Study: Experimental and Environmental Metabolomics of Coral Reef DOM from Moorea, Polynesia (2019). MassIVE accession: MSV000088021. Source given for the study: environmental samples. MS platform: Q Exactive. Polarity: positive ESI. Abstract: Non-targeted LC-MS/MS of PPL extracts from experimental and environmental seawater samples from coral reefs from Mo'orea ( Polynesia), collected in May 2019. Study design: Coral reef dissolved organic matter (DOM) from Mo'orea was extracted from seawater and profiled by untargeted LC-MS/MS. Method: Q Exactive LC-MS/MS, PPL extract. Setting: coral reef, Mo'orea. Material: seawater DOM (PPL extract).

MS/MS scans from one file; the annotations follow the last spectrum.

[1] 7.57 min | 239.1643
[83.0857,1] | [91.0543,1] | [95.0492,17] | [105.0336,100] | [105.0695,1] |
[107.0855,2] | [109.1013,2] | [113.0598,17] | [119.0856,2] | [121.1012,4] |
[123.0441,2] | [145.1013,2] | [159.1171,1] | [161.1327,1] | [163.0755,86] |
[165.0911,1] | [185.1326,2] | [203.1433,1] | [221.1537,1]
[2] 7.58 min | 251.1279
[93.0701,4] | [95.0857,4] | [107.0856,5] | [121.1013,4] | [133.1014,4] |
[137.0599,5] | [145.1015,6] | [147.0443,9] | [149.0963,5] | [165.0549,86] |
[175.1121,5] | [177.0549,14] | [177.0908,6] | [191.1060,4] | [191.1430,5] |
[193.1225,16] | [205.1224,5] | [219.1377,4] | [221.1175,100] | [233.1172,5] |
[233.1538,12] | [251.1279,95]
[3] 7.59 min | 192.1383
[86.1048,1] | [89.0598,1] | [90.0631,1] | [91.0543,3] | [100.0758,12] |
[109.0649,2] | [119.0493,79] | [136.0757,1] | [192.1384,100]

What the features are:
1 (239.1643): The ion is C14H23O3+.
Peaks:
- 121.1012 C9H13+
- 113.0598 C6H9O2+
- 105.0336 C7H5O+
- 95.0492 C6H7O+
2 (251.1279): C14H19O4+; most likely C14H18O4 as [M+H]+. No structure assigned.
Peaks:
- 251.1279 C14H19O4+ precursor
- 233.1172 C14H17O3+ (loss of H2O)
- 221.1175 C13H17O3+ (loss of CH2O)
- 205.1224 C13H17O2+ (loss of CH2O2)
- 193.1225 C12H17O2+ (loss of C2H2O2)
- 191.1060 C12H15O2+ (loss of C2H4O2)
- 177.0908 C11H13O2+ (loss of C3H6O2)
- 177.0549 C10H9O3+ (loss of C4H10O)
- 175.1121 C12H15O+ (loss of C2H4O3)
- 165.0549 C9H9O3+ (loss of C5H10O)
- 149.0963 C10H13O+
- 147.0443 C9H7O2+
- 145.1015 C11H13+
- 137.0599 C8H9O2+
- 133.1014 C10H13+
- 121.1013 C9H13+
- 107.0856 C8H11+
- 95.0857 C7H11+
- 93.0701 C7H9+
3 (192.1383): [M+H]+ of C12H17NO: DEET, CCN(CC)C(=O)c1cccc(C)c1. Class: Benzene and substituted derivatives.
Peaks:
- 192.1384 C12H18NO+ precursor
- 119.0493 C8H7O+ (*C(=O)c1cccc(C)c1)
- 100.0758 C5H10NO+ (*C(=O)N(CC)CC)
Ranked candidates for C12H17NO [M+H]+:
- DEET, CCN(CC)C(=O)c1cccc(C)c1 94%
- not listed 6%
